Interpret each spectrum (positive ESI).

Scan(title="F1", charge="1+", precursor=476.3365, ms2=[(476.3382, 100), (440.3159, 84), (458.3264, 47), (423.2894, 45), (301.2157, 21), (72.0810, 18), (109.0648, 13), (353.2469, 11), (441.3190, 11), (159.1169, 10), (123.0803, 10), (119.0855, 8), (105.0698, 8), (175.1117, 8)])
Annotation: The ion is C28H46NO5+. Estimated probability 0.98. Retention time: 5.0 min.
Peak assignments: 476.3382 = precursor; 458.3264 = C28H44NO4+ (loss of H2O); 440.3159 = C28H42NO3+ (loss of 2 H2O); 423.2894 = C28H39O3+ (loss of 2 H2O + NH3); 301.2157 = C20H29O2+; 175.1117 = C12H15O+; 159.1169 = C12H15+; 123.0803 = C8H11O+; 119.0855 = C9H11+; 109.0648 = C7H9O+; 105.0698 = C8H9+; 72.0810 = C4H10N+

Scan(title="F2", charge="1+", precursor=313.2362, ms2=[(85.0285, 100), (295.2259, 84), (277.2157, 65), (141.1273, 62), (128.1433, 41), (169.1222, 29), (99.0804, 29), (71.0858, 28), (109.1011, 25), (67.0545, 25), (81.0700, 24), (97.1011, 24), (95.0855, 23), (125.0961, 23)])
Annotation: The ion is C18H33O4+. Estimated probability 1.00. Retention time: 4.8 min.
Peak assignments: 295.2259 = C18H31O3+ (loss of H2O); 277.2157 = C18H29O2+ (loss of 2 H2O); 169.1222 = C10H17O2+; 141.1273 = C9H17O+; 125.0961 = C8H13O+; 109.1011 = C8H13+; 99.0804 = C6H11O+; 97.1011 = C7H13+; 95.0855 = C7H11+; 85.0285 = C4H5O2+; 81.0700 = C6H9+; 71.0858 = C5H11+; 67.0545 = C5H7+

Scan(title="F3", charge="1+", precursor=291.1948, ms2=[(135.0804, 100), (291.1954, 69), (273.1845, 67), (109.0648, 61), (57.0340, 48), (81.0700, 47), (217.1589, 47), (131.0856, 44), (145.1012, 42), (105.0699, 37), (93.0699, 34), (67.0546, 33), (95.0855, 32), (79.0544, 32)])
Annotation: Level 4: C18H27O3+. Retention time: 4.9 min.
Peak assignments: 291.1954 = precursor; 273.1845 = C18H25O2+ (loss of H2O); 217.1589 = C15H21O+ (loss of C3H6O2); 145.1012 = C11H13+; 135.0804 = C9H11O+; 131.0856 = C10H11+; 109.0648 = C7H9O+; 105.0699 = C8H9+; 95.0855 = C7H11+; 93.0699 = C7H9+; 81.0700 = C6H9+; 79.0544 = C6H7+; 67.0546 = C5H7+; 57.0340 = C3H5O+

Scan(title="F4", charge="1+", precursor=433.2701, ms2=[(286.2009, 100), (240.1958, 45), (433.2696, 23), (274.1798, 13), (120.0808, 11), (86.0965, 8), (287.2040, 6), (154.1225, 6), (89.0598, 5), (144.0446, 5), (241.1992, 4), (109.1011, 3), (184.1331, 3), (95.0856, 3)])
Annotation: The ion is C24H37N2O5+. Estimated probability 0.91. Retention time: 4.8 min.
Peak assignments: 433.2696 = precursor; 286.2009 = C15H28NO4+; 274.1798 = C17H24NO2+; 240.1958 = C14H26NO2+; 154.1225 = C9H16NO+; 144.0446 = C9H6NO+; 120.0808 = C8H10N+; 86.0965 = C5H12N+

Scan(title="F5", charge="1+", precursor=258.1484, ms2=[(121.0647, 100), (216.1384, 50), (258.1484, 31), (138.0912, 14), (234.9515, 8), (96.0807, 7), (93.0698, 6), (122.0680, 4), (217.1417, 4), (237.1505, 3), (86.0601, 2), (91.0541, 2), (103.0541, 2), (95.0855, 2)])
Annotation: The ion is C16H20NO2+. Estimated probability 0.99. Retention time: 5.0 min.
Peak assignments: 258.1484 = precursor; 216.1384 = C14H18NO+ (loss of C2H2O); 138.0912 = C8H12NO+; 121.0647 = C8H9O+; 96.0807 = C6H10N+; 93.0698 = C7H9+

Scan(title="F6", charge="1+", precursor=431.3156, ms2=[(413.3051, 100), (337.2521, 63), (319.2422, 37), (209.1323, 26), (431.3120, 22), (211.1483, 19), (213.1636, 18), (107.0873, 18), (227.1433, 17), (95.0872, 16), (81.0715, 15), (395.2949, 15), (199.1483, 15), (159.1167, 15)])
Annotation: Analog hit: cholic acid | CC(CCC(=O)O)C1CCC2C3C(O)CC4CC(O)CCC4(C)C3CC(O)C12C | [M+H-2H2O]+ | delta +58.0419 | +C3H6O. That gives C27H43O4+. The scaffold is a hypothesis. Retention time: 5.1 min.
Peak assignments: 431.3120 = precursor; 413.3051 = C27H41O3+ (loss of H2O); 395.2949 = C27H39O2+ (loss of 2 H2O); 337.2521 = C24H33O+ (loss of C3H10O3); 319.2422 = C24H31+; 227.1433 = C16H19O+; 213.1636 = C16H21+; 211.1483 = C16H19+; 209.1323 = C16H17+; 199.1483 = C15H19+; 159.1167 = C12H15+

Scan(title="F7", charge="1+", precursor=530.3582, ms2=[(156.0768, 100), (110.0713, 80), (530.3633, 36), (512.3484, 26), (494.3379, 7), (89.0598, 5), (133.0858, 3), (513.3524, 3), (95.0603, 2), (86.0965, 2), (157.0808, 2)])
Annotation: Level 2: His-CDCA | C30H47N3O5 | [M+H]+ | CC(CCC(=O)NC(Cc1c[nH]cn1)C(=O)O)C1CCC2C3C(O)CC4CC(O)CCC4(C)C3CCC12C Ambiguous: His-HDCA (CC(CCC(=O)NC(Cc1c[nH]cn1)C(=O)O)C1CCC2C3CC(O)C4CC(O)CCC4(C)C3CCC12C) fits too. Retention time: 4.6 min.
Peak assignments: 530.3633 = precursor; 512.3484 = C30H46N3O4+ (loss of H2O); 494.3379 = C30H44N3O3+ (loss of 2 H2O); 156.0768 = C6H10N3O2+; 110.0713 = C5H8N3+; 95.0603 = C5H7N2+

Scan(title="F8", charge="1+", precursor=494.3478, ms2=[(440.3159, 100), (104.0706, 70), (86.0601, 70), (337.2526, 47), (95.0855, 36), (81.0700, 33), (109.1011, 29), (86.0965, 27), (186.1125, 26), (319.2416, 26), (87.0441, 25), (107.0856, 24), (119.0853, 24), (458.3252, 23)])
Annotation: Ion C28H48NO6+, likely [M+H]+ of C28H47NO6; structure open. Estimated probability 0.95. Retention time: 4.6 min.
Peak assignments: 458.3252 = C28H44NO4+ (loss of 2 H2O); 440.3159 = C28H42NO3+ (loss of 3 H2O); 186.1125 = C9H16NO3+; 119.0853 = C9H11+; 109.1011 = C8H13+; 107.0856 = C8H11+; 104.0706 = C4H10NO2+; 95.0855 = C7H11+; 87.0441 = C4H7O2+; 86.0965 = C5H12N+; 86.0601 = C4H8NO+; 81.0700 = C6H9+

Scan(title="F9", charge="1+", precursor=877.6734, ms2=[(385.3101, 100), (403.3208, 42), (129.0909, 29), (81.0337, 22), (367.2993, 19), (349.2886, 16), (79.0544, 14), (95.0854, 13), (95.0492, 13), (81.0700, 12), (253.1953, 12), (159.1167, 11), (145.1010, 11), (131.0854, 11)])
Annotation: The ion is C52H93O10+. Estimated probability 0.99. Retention time: 4.8 min.
Peak assignments: 403.3208 = C26H43O3+; 385.3101 = C26H41O2+; 367.2993 = C26H39O+; 349.2886 = C26H37+; 253.1953 = C19H25+; 159.1167 = C12H15+; 145.1010 = C11H13+; 131.0854 = C10H11+; 129.0909 = C7H13O2+; 95.0854 = C7H11+; 95.0492 = C6H7O+; 81.0700 = C6H9+; 81.0337 = C5H5O+; 79.0544 = C6H7+

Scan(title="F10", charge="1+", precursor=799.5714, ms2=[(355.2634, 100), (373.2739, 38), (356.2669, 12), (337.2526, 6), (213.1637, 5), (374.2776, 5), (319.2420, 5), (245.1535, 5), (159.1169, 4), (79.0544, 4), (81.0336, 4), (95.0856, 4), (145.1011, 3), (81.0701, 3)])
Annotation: The ion is C48H79O9+. This ion alone may not settle the call. Estimated probability 0.96. Retention time: 5.0 min.
Peak assignments: 373.2739 = C24H37O3+; 355.2634 = C24H35O2+; 337.2526 = C24H33O+; 319.2420 = C24H31+; 245.1535 = C16H21O2+; 213.1637 = C16H21+; 159.1169 = C12H15+

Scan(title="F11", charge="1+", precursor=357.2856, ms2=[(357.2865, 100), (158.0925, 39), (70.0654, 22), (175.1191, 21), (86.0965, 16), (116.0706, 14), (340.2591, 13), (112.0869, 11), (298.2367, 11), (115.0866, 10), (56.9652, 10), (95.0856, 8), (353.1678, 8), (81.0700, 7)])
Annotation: Level 3: C18H36N4O3 | [M+H]+ | Arg-C12:0 or isomer | CCCCCCCCCCCC(=O)NC(CCCN=C(N)N)C(=O)O Chain isomers are possible. Retention time: 5.3 min.
Peak assignments: 357.2865 = precursor; 340.2591 = C18H34N3O3+ (loss of NH3); 298.2367 = C17H32NO3+ (loss of CH5N3); 175.1191 = C6H15N4O2+; 158.0925 = C6H12N3O2+; 116.0706 = C5H10NO2+; 115.0866 = C5H11N2O+; 112.0869 = C5H10N3+; 95.0856 = C7H11+; 81.0700 = C6H9+; 70.0654 = C4H8N+

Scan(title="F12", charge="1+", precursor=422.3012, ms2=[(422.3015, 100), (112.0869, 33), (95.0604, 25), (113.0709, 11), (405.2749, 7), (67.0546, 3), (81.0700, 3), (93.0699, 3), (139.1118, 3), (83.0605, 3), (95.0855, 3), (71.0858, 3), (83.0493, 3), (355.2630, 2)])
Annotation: The ion is C23H40N3O4+. Estimated probability 0.98. Retention time: 5.0 min.
Peak assignments: 422.3015 = precursor; 405.2749 = C23H37N2O4+ (loss of NH3); 139.1118 = C9H15O+; 113.0709 = C5H9N2O+; 112.0869 = C5H10N3+; 95.0855 = C7H11+; 95.0604 = C5H7N2+; 93.0699 = C7H9+; 83.0605 = C4H7N2+; 83.0493 = C5H7O+; 81.0700 = C6H9+; 71.0858 = C5H11+; 67.0546 = C5H7+

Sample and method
Species: Homo sapiens
Instrument: Q Exactive
Study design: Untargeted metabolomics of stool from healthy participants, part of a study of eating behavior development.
Clinical group: healthy
Extract: ethanol-water (9:1)
Material: stool
Method: C18 RP-UHPLC, Q Exactive, positive mode
Study: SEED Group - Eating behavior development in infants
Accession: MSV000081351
